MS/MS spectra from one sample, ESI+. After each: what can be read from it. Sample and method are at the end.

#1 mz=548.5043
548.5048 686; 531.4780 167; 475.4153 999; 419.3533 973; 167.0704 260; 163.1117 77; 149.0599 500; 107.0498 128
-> The ion is C35H66NO3+. RT = 8.2 min.
Peaks:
  548.5048 = C35H66NO3+ precursor
  531.4780 = C35H63O3+ loss of NH3
  475.4153 = C31H55O3+ loss of C4H11N
  419.3533 = C27H47O3+
  167.0704 = C9H11O3+
  163.1117 = C11H15O+
  149.0599 = C9H9O2+
  107.0498 = C7H7O+

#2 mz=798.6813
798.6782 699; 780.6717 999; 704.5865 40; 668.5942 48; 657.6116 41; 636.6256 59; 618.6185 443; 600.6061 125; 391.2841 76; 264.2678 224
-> The ion is C47H92NO8+. RT = 8.2 min.
Peaks:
  798.6782 = C47H92NO8+ precursor
  780.6717 = C47H90NO7+ loss of H2O
  636.6256 = C41H82NO3+
  618.6185 = C41H80NO2+
  600.6061 = C41H78NO+
  391.2841 = C24H39O4+
  264.2678 = C18H34N+

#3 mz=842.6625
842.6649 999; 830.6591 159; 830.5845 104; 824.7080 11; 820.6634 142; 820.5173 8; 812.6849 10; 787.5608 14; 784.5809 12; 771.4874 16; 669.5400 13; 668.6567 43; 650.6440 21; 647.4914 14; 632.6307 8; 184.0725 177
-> [M+H]+ of PC 40:2, C48H92NO8P (rule-based lipid annotation). Sum composition; the individual chains are not resolved. RT = 8.3 min.
Peaks:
  842.6649 = C48H93NO8P+ precursor
  784.5809 = C44H83NO8P+ loss of C4H10
  669.5400 = C36H78O8P+
  668.6567 = C42H86NO4+
  650.6440 = C42H84NO3+
  632.6307 = C42H82NO2+
  184.0725 = C5H15NO4P+

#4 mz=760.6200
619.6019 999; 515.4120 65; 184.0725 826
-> The ion is C43H87NO7P+. RT = 8.4 min.
Peaks:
  619.6019 = C41H79O3+
  184.0725 = C5H15NO4P+

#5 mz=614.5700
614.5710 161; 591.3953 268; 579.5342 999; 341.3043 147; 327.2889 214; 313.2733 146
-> [M+NH4]+ of DG 34:0, C37H72O5 (rule-based lipid annotation). RT = 8.5 min.
Peaks:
  614.5710 = C37H76NO5+ precursor
  579.5342 = C37H71O4+ loss of H2O + NH3
  341.3043 = C21H41O3+
  327.2889 = C20H39O3+
  313.2733 = C19H37O3+

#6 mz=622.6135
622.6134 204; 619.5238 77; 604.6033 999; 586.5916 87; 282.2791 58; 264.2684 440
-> Head-group and chain ions give ceramide: Cer 18:1;O2/22:0, C40H79NO3, [M+H]+. RT = 8.5 min.
Peaks:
  622.6134 = C40H80NO3+ precursor
  604.6033 = C40H78NO2+ loss of H2O
  586.5916 = C40H76NO+ loss of 2 H2O
  282.2791 = C18H36NO+
  264.2684 = C18H34N+

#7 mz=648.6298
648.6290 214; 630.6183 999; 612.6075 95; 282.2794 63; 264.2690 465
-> Cer 18:1;O2/24:1, C42H81NO3, [M+H]+; ceramide by its class-specific fragments. RT = 8.5 min.
Peaks:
  648.6290 = C42H82NO3+ precursor
  630.6183 = C42H80NO2+ loss of H2O
  612.6075 = C42H78NO+ loss of 2 H2O
  282.2794 = C18H36NO+
  264.2690 = C18H34N+

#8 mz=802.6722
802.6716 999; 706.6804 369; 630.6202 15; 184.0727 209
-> Level 3: PC O-38:1 | C46H92NO7P | [M+H]+. RT = 8.5 min.
Peaks:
  802.6716 = C46H93NO7P+ precursor
  630.6202 = C42H80NO2+
  184.0727 = C5H15NO4P+

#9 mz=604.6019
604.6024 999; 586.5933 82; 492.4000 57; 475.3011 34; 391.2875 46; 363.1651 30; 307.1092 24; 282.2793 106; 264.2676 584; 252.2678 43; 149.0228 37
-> The ion is C40H78NO2+. RT = 8.5 min.
Peaks:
  604.6024 = C40H78NO2+ precursor
  586.5933 = C40H76NO+ loss of H2O
  282.2793 = C18H36NO+
  264.2676 = C18H34N+
  252.2678 = C17H34N+

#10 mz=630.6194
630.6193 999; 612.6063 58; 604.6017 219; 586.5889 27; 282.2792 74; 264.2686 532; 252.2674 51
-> The ion is C42H80NO2+. RT = 8.5 min.
Peaks:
  630.6193 = C42H80NO2+ precursor
  612.6063 = C42H78NO+ loss of H2O
  604.6017 = C40H78NO2+ loss of C2H2
  586.5889 = C40H76NO+ loss of C2H4O
  282.2792 = C18H36NO+
  264.2686 = C18H34N+
  252.2674 = C17H34N+

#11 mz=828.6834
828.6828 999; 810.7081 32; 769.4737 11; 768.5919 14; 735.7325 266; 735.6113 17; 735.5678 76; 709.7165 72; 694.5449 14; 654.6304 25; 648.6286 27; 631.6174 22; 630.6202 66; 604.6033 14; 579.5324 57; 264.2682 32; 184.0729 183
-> Level 3: PC O-40:2 | C48H94NO7P | [M+H]+. Only the total of carbons and double bonds is known. RT = 8.6 min.
Peaks:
  828.6828 = C48H95NO7P+ precursor
  648.6286 = C42H82NO3+
  630.6202 = C42H80NO2+
  604.6033 = C40H78NO2+
  579.5324 = C37H71O4+
  264.2682 = C18H34N+
  184.0729 = C5H15NO4P+

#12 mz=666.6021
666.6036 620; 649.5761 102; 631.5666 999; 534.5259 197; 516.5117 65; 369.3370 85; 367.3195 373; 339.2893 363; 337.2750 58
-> DG 18:1_20:1, C41H76O5, [M+NH4]+; diacylglycerol by its class-specific fragments. Chain lengths come from the fragments; sn-positions and double-bond positions are open. RT = 8.6 min.
Peaks:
  666.6036 = C41H80NO5+ precursor
  649.5761 = C41H77O5+ loss of NH3
  631.5666 = C41H75O4+ loss of H2O + NH3
  534.5259 = C35H68NO2+
  516.5117 = C35H66NO+
  369.3370 = C23H45O3+
  367.3195 = C23H43O3+
  339.2893 = C21H39O3+
  337.2750 = C21H37O3+

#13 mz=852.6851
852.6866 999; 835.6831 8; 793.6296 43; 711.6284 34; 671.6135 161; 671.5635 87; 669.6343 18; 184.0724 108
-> ether phosphatidylcholine; PC O-42:4; C50H94NO7P; [M+H]+. RT = 8.6 min.
Peaks:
  852.6866 = C50H95NO7P+ precursor
  793.6296 = C47H88NO6P+•
  711.6284 = C47H83O4+
  184.0724 = C5H15NO4P+

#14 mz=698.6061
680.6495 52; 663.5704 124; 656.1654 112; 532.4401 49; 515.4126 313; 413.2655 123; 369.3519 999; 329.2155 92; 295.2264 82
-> Ion C45H80NO4+, likely [M+NH4]+ of C45H76O4; structure open. RT = 8.6 min.
Peaks:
  663.5704 = C45H75O3+ loss of H2O + NH3
  515.4126 = C33H55O4+
  369.3519 = C27H45+
  295.2264 = C18H31O3+

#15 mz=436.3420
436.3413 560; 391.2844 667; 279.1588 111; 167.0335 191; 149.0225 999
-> Ion C26H46NO4+, likely [M+NH4]+ of C26H42O4; structure open. RT = 8.7 min.
Peaks:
  436.3413 = C26H46NO4+ precursor
  391.2844 = C24H39O4+ loss of C2H7N
  279.1588 = C16H23O4+
  167.0335 = C8H7O4+
  149.0225 = C8H5O3+

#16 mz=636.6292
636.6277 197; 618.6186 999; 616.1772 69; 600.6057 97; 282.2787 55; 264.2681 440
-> [M+H]+ of Cer 18:1;O2/23:0, C41H81NO3 (rule-based lipid annotation). RT = 8.7 min.
Peaks:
  636.6277 = C41H82NO3+ precursor
  618.6186 = C41H80NO2+ loss of H2O
  600.6057 = C41H78NO+ loss of 2 H2O
  282.2787 = C18H36NO+
  264.2681 = C18H34N+

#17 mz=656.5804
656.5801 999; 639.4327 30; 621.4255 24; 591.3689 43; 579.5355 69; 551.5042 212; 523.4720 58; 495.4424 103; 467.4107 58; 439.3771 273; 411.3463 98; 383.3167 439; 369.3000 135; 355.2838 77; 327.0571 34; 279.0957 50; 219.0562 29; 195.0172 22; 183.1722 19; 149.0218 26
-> triacylglycerol; TG 36:0; C39H74O6; [M+NH4]+. Only the total of carbons and double bonds is known. RT = 8.9 min.
Peaks:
  656.5801 = C39H78NO6+ precursor
  579.5355 = C37H71O4+ loss of C2H7NO2
  551.5042 = C35H67O4+
  523.4720 = C33H63O4+
  495.4424 = C31H59O4+
  467.4107 = C29H55O4+
  439.3771 = C27H51O4+
  411.3463 = C25H47O4+
  383.3167 = C23H43O4+
  369.3000 = C22H41O4+
  355.2838 = C21H39O4+

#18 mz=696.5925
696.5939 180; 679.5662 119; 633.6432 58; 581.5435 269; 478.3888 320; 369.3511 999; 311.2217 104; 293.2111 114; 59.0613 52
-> The ion is C45H78NO4+. Likely class: Steroids and steroid derivatives. RT = 8.9 min.
Peaks:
  696.5939 = C45H78NO4+ precursor
  679.5662 = C45H75O4+ loss of NH3
  478.3888 = C29H52NO4+
  369.3511 = C27H45+
  311.2217 = C18H31O4+
  293.2111 = C18H29O3+

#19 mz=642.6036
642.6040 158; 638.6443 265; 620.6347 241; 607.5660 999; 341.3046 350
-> diacylglycerol; DG 18:0_18:0; C39H76O5; [M+NH4]+. The spectrum gives chain length, not branching or attachment site. RT = 8.9 min.
Peaks:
  642.6040 = C39H80NO5+ precursor
  607.5660 = C39H75O4+ loss of H2O + NH3
  341.3046 = C21H41O3+

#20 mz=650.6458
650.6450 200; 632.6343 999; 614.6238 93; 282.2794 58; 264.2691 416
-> ceramide; Cer 18:1;O2/24:0; C42H83NO3; [M+H]+. RT = 9.0 min.
Peaks:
  650.6450 = C42H84NO3+ precursor
  632.6343 = C42H82NO2+ loss of H2O
  614.6238 = C42H80NO+ loss of 2 H2O
  282.2794 = C18H36NO+
  264.2691 = C18H34N+

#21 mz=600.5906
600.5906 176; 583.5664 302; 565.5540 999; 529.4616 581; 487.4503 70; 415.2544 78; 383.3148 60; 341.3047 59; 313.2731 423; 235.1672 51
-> Ion C37H78NO4+, likely [M+NH4]+ of C37H74O4; structure open. RT = 9.0 min.
Peaks:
  600.5906 = C37H78NO4+ precursor
  583.5664 = C37H75O4+ loss of NH3
  565.5540 = C37H73O3+ loss of H2O + NH3
  313.2731 = C19H37O3+

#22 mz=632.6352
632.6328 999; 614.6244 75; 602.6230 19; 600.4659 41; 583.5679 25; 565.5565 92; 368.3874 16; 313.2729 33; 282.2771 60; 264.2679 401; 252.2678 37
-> The ion is C42H82NO2+. RT = 9.0 min.
Peaks:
  632.6328 = C42H82NO2+ precursor
  614.6244 = C42H80NO+ loss of H2O
  602.6230 = C41H80NO+ loss of CH2O
  368.3874 = C24H50NO+
  282.2771 = C18H36NO+
  264.2679 = C18H34N+
  252.2678 = C17H34N+

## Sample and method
Organism or sample type: Mus musculus
Sample metadata: material: plasma; time: 10 months; treatment: maternal Mediterranean diet plus BPA
Dataset: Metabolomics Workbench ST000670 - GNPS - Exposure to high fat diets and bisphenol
